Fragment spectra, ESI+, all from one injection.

{"spectrum": "S1", "pepmass": 369.3513, "charge": "1+", "mz": [369.352, 259.242, 257.226, 243.211, 215.179, 203.179, 189.164, 175.148, 161.132, 149.133, 147.117, 135.117, 109.101, 95.086], "height": [1.00, 0.07, 0.05, 0.07, 0.05, 0.05, 0.05, 0.07, 0.16, 0.07, 0.16, 0.13, 0.09, 0.07], "ion": ["C27H45+ (precursor)", "C19H31+ loss of C8H14", "C19H29+ loss of C8H16", "C18H27+ loss of C9H18", "C16H23+ loss of C11H22", "C15H23+ loss of C12H22", "C14H21+ loss of C13H24", "C13H19+ loss of C14H26", "C12H17+", "C11H17+", "C11H15+", "C10H15+", "C8H13+", "C7H11+"]}
Call: The ion is C27H45+. Likely class: Steroids and steroid derivatives. Confidence 1.00. RT 72.4 min.

{"spectrum": "S2", "pepmass": 1012.9250, "charge": "1+", "mz": [715.658, 713.643, 685.608, 629.548, 603.532, 601.518, 377.377, 265.252, 135.117, 123.117, 121.101, 109.101, 97.101, 95.085], "height": [0.79, 1.00, 0.19, 0.37, 0.30, 0.70, 0.20, 0.20, 0.20, 0.24, 0.26, 0.44, 0.23, 0.53], "ion": ["C47H87O4+", "C47H85O4+", "", "C41H73O4+", "C39H71O4+", "C39H69O4+", "C26H49O+", "C18H33O+", "C10H15+", "C9H15+", "C9H13+", "C8H13+", "C7H13+", "C7H11+"]}
Call: Lipid: TG 62:4 (C65H118O6, [M+NH4]+). RT 73.0 min.

{"spectrum": "S3", "pepmass": 876.8003, "charge": "1+", "mz": [603.534, 579.534, 577.518, 575.503, 265.253, 263.237, 239.237, 135.117, 123.117, 121.101, 111.117, 109.101, 97.101, 95.086], "height": [0.88, 0.31, 1.00, 0.43, 0.18, 0.06, 0.09, 0.09, 0.10, 0.10, 0.06, 0.18, 0.10, 0.21], "ion": ["C39H71O4+", "C37H71O4+", "C37H69O4+", "C37H67O4+", "C18H33O+", "C18H31O+", "C16H31O+", "C10H15+", "C9H15+", "C9H13+", "C8H15+", "C8H13+", "C7H13+", "C7H11+"]}
Call: Lipid: TG 52:2 (C55H102O6, [M+NH4]+). RT 71.2 min.

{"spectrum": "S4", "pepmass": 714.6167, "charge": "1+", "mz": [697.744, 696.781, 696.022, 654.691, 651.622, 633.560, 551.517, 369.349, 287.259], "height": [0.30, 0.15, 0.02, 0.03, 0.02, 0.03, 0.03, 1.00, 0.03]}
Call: CE 22:6, C49H76O2, [M+NH4]+; cholesteryl ester by its class-specific fragments. The chain is known only by its carbons and double bonds. RT 71.2 min.

{"spectrum": "S5", "pepmass": 836.8055, "charge": "1+", "mz": [819.858, 818.821, 778.712, 651.652, 577.517, 565.582, 563.542, 551.528, 537.546, 535.625], "height": [0.47, 0.06, 0.08, 0.05, 0.10, 0.02, 1.00, 0.08, 0.50, 0.02], "ion": ["", "", "", "", "", "", "C37H71O3+", "", "", ""]}
Call: The ion is C53H106NO5+. Likely class: Glycerolipids. Confidence 1.00. RT 72.1 min.

{"spectrum": "S6", "pepmass": 888.8002, "charge": "1+", "mz": [617.549, 603.534, 601.518, 591.535, 589.519, 575.503, 265.252, 149.133, 135.117, 123.117, 121.101, 109.101, 97.101, 95.086], "height": [0.07, 0.36, 0.26, 0.31, 1.00, 0.10, 0.18, 0.08, 0.13, 0.08, 0.13, 0.15, 0.11, 0.22], "ion": ["C40H73O4+", "C39H71O4+", "C39H69O4+", "C38H71O4+", "C38H69O4+", "C37H67O4+", "C18H33O+", "C11H17+", "C10H15+", "C9H15+", "C9H13+", "C8H13+", "C7H13+", "C7H11+"]}
Call: Lipid: TG 53:3 (C56H102O6, [M+NH4]+). RT 70.5 min.

{"spectrum": "S7", "pepmass": 577.5200, "charge": "1+", "mz": [577.518, 265.253, 239.237, 149.133, 137.133, 135.117, 123.117, 121.101, 111.117, 109.101, 107.086, 97.101, 95.086, 93.070], "height": [0.72, 0.20, 0.14, 0.19, 0.14, 0.38, 0.30, 0.41, 0.18, 0.69, 0.13, 0.45, 1.00, 0.14], "ion": ["C37H69O4+ (precursor)", "C18H33O+", "C16H31O+", "C11H17+", "C10H17+", "C10H15+", "C9H15+", "C9H13+", "C8H15+", "C8H13+", "C8H11+", "C7H13+", "C7H11+", "C7H9+"]}
Call: The ion is C37H69O4+. Likely class: Glycerolipids. Confidence 1.00. RT 70.1 min.

{"spectrum": "S8", "pepmass": 878.8100, "charge": "1+", "mz": [861.869, 860.915, 607.604, 606.543, 605.621, 604.613, 603.521, 597.547, 581.659, 580.603, 579.571, 578.571, 577.586, 576.633], "height": [0.22, 0.05, 0.04, 0.04, 1.00, 0.27, 0.07, 0.03, 0.02, 0.05, 0.91, 0.50, 0.75, 0.06], "ion": ["", "", "", "C38H72NO4+", "C41H81O2+", "", "", "", "", "C38H78NO2+", "C38H75O3+", "", "", ""]}
Call: Ion formula probably C55H108NO6+. RT 75.5 min.

{"spectrum": "S9", "pepmass": 950.8124, "charge": "1+", "mz": [651.534, 629.549, 603.533, 265.252, 135.117, 133.101, 121.101, 119.086, 109.101, 107.086, 105.070, 95.086, 93.070, 91.054], "height": [0.50, 0.44, 1.00, 0.27, 0.38, 0.28, 0.52, 0.32, 0.48, 0.28, 0.27, 0.72, 0.40, 0.31], "ion": ["C43H71O4+", "C41H73O4+", "C39H71O4+", "C18H33O+", "C10H15+", "C10H13+", "C9H13+", "C9H11+", "C8H13+", "C8H11+", "C8H9+", "C7H11+", "C7H9+", "C7H7+"]}
Call: triacylglycerol; TG 58:7; C61H104O6; [M+NH4]+. RT 70.4 min.

{"spectrum": "S10", "pepmass": 984.8929, "charge": "1+", "mz": [687.628, 685.612, 603.535, 601.518, 349.347, 265.252, 263.237, 149.132, 135.117, 123.117, 121.101, 109.101, 97.101, 95.086], "height": [0.59, 1.00, 0.32, 0.65, 0.13, 0.19, 0.12, 0.11, 0.18, 0.17, 0.18, 0.24, 0.17, 0.40], "ion": ["C45H83O4+", "C45H81O4+", "C39H71O4+", "C39H69O4+", "C24H45O+", "C18H33O+", "C18H31O+", "C11H17+", "C10H15+", "C9H15+", "C9H13+", "C8H13+", "C7H13+", "C7H11+"]}
Call: Lipid: TG 60:4 (C63H114O6, [M+NH4]+). RT 72.3 min.

{"spectrum": "S11", "pepmass": 848.7684, "charge": "1+", "mz": [603.534, 577.518, 575.503, 551.503, 549.487, 313.274, 263.237, 239.237, 137.133, 123.117, 121.101, 109.101, 97.101, 95.086], "height": [0.07, 0.21, 1.00, 0.38, 0.28, 0.05, 0.07, 0.10, 0.06, 0.09, 0.05, 0.12, 0.06, 0.16], "ion": ["C39H71O4+", "C37H69O4+", "C37H67O4+", "C35H67O4+", "C35H65O4+", "C19H37O3+", "C18H31O+", "C16H31O+", "C10H17+", "C9H15+", "C9H13+", "C8H13+", "C7H13+", "C7H11+"]}
Call: Lipid: TG 50:2 (C53H98O6, [M+NH4]+). RT 70.3 min.

{"spectrum": "S12", "pepmass": 551.5018, "charge": "1+", "mz": [551.503, 239.237, 221.226, 165.164, 151.148, 137.133, 125.133, 123.117, 111.117, 109.101, 99.081, 97.101, 95.086], "height": [1.00, 0.32, 0.07, 0.05, 0.06, 0.15, 0.03, 0.32, 0.09, 0.58, 0.02, 0.26, 0.85], "ion": ["C35H67O4+ (precursor)", "C16H31O+", "C16H29+", "C12H21+", "C11H19+", "C10H17+", "C9H17+", "C9H15+", "C8H15+", "C8H13+", "", "C7H13+", "C7H11+"]}
Call: The ion is C35H67O4+. Likely class: Glycerolipids. Confidence 1.00. RT 70.9 min.

{"spectrum": "S13", "pepmass": 478.3880, "charge": "1+", "mz": [142.122, 137.133, 123.116, 123.080, 121.101, 115.075, 113.060, 111.080, 109.101, 101.060, 100.112, 99.044, 97.065, 95.086], "height": [0.15, 0.07, 0.10, 0.13, 0.07, 0.08, 0.08, 0.07, 0.17, 0.08, 1.00, 0.08, 0.14, 0.07], "ion": ["C8H16NO+", "C10H17+", "C9H15+", "C8H11O+", "C9H13+", "C6H11O2+", "C6H9O2+", "C7H11O+", "C8H13+", "C5H9O2+", "C6H14N+", "C5H7O2+", "C6H9O+", "C7H11+"]}
Call: Precursor ion composition C29H52NO4+; no structure assigned. RT 73.6 min.

{"spectrum": "S14", "pepmass": 952.8286, "charge": "1+", "mz": [653.548, 651.532, 605.549, 603.533, 313.253, 265.253, 203.179, 135.117, 131.085, 121.101, 119.086, 109.101, 95.086, 93.070], "height": [1.00, 0.53, 0.60, 0.62, 0.27, 0.27, 0.27, 0.43, 0.30, 0.45, 0.32, 0.45, 0.73, 0.30], "ion": ["C43H73O4+", "C43H71O4+", "C39H73O4+", "C39H71O4+", "C22H33O+", "C18H33O+", "C15H23+", "C10H15+", "C10H11+", "C9H13+", "C9H11+", "C8H13+", "C7H11+", "C7H9+"]}
Call: [M+NH4]+ of TG 58:6, C61H106O6 (rule-based lipid annotation). RT 70.8 min.

{"spectrum": "S15", "pepmass": 815.6983, "charge": "1+", "mz": [797.796, 796.922, 184.036], "height": [0.27, 0.03, 1.00], "ion": ["", "", "C4H11NO5P+"]}
Call: The ion is C47H96N2O6P+. Confidence 0.93. RT 74.5 min.

{"spectrum": "S16", "pepmass": 279.1589, "charge": "1+", "mz": [261.218, 219.057, 201.046, 151.112, 149.023, 137.096, 135.117, 123.117, 123.080, 121.101, 116.968, 109.101, 107.086, 95.086], "height": [0.16, 0.15, 0.17, 0.15, 1.00, 0.30, 0.16, 0.20, 0.21, 0.32, 0.17, 0.35, 0.15, 0.26], "ion": ["", "", "", "C10H15O+ loss of C6H8O3", "C8H5O3+ loss of C8H18O", "C9H13O+ loss of C7H10O3", "C10H15+ loss of C6H8O4", "C9H15+ loss of C7H8O4", "C8H11O+ loss of C8H12O3", "C9H13+ loss of C7H10O4", "", "C8H13+ loss of C8H10O4", "C8H11+ loss of C8H12O4", "C7H11+ loss of C9H12O4"]}
Call: Likely formula C16H22O4 ([M+H]+, ion C16H23O4+). Likely class: Benzene and substituted derivatives. Confidence 1.00. RT 79.0 min.
Chance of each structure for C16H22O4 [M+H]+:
- Dibutyl phthalate, CCCCOC(=O)c1ccccc1C(=O)OCCCC, p=20%
- Diisobutyl phthalate, CC(C)COC(=O)c1ccccc1C(=O)OCC(C)C, p=7%
- MEHP, CCCCC(CC)COC(=O)c1ccccc1C(=O)O, p=7%
- Octyl hydrogen phthalate, CCCCCCCCOC(=O)c1ccccc1C(=O)O, p=5%
- other, p=61%

{"spectrum": "S17", "pepmass": 279.1586, "charge": "1+", "mz": [261.221, 151.112, 149.132, 149.023, 139.112, 137.096, 135.117, 125.096, 123.116, 123.080, 121.101, 116.968, 109.101, 95.086], "height": [0.34, 0.14, 0.19, 1.00, 0.16, 0.28, 0.18, 0.15, 0.21, 0.28, 0.26, 0.17, 0.34, 0.28], "ion": ["", "C10H15O+ loss of C6H8O3", "C11H17+ loss of C5H6O4", "C8H5O3+ loss of C8H18O", "C9H15O+ loss of C7H8O3", "C9H13O+ loss of C7H10O3", "C10H15+ loss of C6H8O4", "C8H13O+ loss of C8H10O3", "C9H15+ loss of C7H8O4", "C8H11O+ loss of C8H12O3", "C9H13+ loss of C7H10O4", "", "C8H13+ loss of C8H10O4", "C7H11+ loss of C9H12O4"]}
Call: Likely formula C16H22O4 ([M+H]+, ion C16H23O4+). Likely class: Benzene and substituted derivatives. Confidence 1.00. RT 75.0 min.
Chance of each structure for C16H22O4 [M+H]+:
- Dibutyl phthalate, CCCCOC(=O)c1ccccc1C(=O)OCCCC, p=20%
- Diisobutyl phthalate, CC(C)COC(=O)c1ccccc1C(=O)OCC(C)C, p=6%
- MEHP, CCCCC(CC)COC(=O)c1ccccc1C(=O)O, p=6%
- Octyl hydrogen phthalate, CCCCCCCCOC(=O)c1ccccc1C(=O)O, p=4%
- other, p=64%

{"spectrum": "S18", "pepmass": 892.8316, "charge": "1+", "mz": [619.566, 605.549, 593.550, 591.535, 577.519, 265.253, 137.133, 135.117, 123.117, 121.101, 111.117, 109.101, 97.101, 95.086], "height": [0.33, 0.27, 0.52, 0.32, 0.28, 0.22, 0.16, 0.24, 0.36, 0.26, 0.24, 0.69, 0.45, 1.00], "ion": ["C40H75O4+", "C39H73O4+", "C38H73O4+", "C38H71O4+", "C37H69O4+", "C18H33O+", "C10H17+", "C10H15+", "C9H15+", "C9H13+", "C8H15+", "C8H13+", "C7H13+", "C7H11+"]}
Call: Lipid: TG 53:1 (C56H106O6, [M+NH4]+). RT 71.9 min.

{"spectrum": "S19", "pepmass": 902.8138, "charge": "1+", "mz": [605.549, 603.534, 601.519, 339.289, 265.253, 247.242, 149.133, 135.117, 123.117, 121.101, 111.117, 109.101, 97.101, 95.086], "height": [0.16, 1.00, 0.16, 0.05, 0.18, 0.06, 0.06, 0.09, 0.05, 0.09, 0.04, 0.10, 0.07, 0.14], "ion": ["C39H73O4+", "C39H71O4+", "C39H69O4+", "C21H39O3+", "C18H33O+", "C18H31+", "C11H17+", "C10H15+", "C9H15+", "C9H13+", "C8H15+", "C8H13+", "C7H13+", "C7H11+"]}
Call: triacylglycerol; TG 54:3; C57H104O6; [M+NH4]+. RT 74.0 min.

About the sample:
Organism: Mus musculus
Mass spectrometer: LTQ Orbitrap Velos
Material: lung
Time: 2 days
Method: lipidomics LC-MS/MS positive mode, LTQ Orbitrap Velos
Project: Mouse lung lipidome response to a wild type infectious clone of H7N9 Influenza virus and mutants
Tags: omics, lipidomics, H7N9
Accession: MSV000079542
